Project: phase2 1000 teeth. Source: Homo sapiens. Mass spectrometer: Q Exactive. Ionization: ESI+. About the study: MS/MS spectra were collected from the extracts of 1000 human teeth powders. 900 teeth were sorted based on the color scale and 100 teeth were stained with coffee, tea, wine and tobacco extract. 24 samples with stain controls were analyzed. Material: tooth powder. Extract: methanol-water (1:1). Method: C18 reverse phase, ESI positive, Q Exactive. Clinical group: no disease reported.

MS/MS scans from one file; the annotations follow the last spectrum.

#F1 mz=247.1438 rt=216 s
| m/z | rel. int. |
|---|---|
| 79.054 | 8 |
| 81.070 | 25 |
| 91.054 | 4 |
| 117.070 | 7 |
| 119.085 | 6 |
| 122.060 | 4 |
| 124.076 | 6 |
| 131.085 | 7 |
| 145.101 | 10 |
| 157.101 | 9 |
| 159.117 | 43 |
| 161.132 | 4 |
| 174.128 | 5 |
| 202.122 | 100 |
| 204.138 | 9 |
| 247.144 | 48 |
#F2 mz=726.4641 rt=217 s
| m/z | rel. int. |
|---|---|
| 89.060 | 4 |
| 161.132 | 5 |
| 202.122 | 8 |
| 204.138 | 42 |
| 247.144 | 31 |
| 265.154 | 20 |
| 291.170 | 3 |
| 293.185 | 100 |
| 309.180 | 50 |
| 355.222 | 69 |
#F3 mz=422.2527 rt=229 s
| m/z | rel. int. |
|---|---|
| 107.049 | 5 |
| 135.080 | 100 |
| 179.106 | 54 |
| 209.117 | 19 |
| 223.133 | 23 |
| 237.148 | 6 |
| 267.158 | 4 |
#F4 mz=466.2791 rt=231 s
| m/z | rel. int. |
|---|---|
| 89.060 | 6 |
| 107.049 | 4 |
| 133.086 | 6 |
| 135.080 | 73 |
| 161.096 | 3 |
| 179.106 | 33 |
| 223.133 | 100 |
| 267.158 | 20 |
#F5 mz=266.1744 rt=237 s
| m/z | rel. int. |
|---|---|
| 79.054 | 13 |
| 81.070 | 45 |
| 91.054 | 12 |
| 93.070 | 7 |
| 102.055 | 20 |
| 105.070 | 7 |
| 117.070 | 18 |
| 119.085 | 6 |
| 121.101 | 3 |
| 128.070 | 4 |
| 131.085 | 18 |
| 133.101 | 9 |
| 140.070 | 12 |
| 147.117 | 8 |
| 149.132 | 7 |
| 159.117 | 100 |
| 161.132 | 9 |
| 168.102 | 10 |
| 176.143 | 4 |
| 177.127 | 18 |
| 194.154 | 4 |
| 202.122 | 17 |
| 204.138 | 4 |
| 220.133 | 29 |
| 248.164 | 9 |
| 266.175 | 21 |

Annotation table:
F1 (247.1438): Ion formula C14H19N2O2+; adduct and structure open.
Peaks:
  79.054 = C6H7+
  81.070 = C6H9+
  91.054 = C7H7+
  117.070 = C9H9+
  119.085 = C9H11+
  122.060 = C7H8NO+
  124.076 = C7H10NO+
  131.085 = C10H11+
  145.101 = C11H13+
  157.101 = C12H13+
  159.117 = C12H15+
  174.128 = C12H16N+
  202.122 = C13H16NO+
  204.138 = C13H18NO+
  247.144 = C14H19N2O2+ precursor
F2 (726.4641): No annotation.
F3 (422.2527): Ion formula C23H36NO6+; adduct and structure open. Class: Benzene and substituted derivatives.
Peaks:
  107.049 = C7H7O+
  135.080 = C9H11O+
  179.106 = C11H15O2+
  209.117 = C12H17O3+
  223.133 = C13H19O3+
  237.148 = C14H21O3+
F4 (466.2791): Likely formula C25H36O7 ([M+NH4]+, ion C25H40NO7+).
Chance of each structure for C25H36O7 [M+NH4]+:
  CC(C)(c1ccc(OCCOCCO)cc1)c1ccc(OCCOCCOCCO)cc1 (in silico) 21%
  none of these 79%
Peaks:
  135.080 = C9H11O+
  179.106 = C11H15O2+
  223.133 = C13H19O3+
  267.158 = C15H23O4+
F5 (266.1744): Ion formula C15H24NO3+; adduct and structure open.
Peaks:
  79.054 = C6H7+
  81.070 = C6H9+
  91.054 = C7H7+
  93.070 = C7H9+
  102.055 = C4H8NO2+
  105.070 = C8H9+
  117.070 = C9H9+
  119.085 = C9H11+
  131.085 = C10H11+
  133.101 = C10H13+
  140.070 = C7H10NO2+
  147.117 = C11H15+
  149.132 = C11H17+
  159.117 = C12H15+
  161.132 = C12H17+
  168.102 = C9H14NO2+
  177.127 = C12H17O+
  202.122 = C13H16NO+
  220.133 = C13H18NO2+
  248.164 = C15H22NO2+
  266.175 = C15H24NO3+ precursor
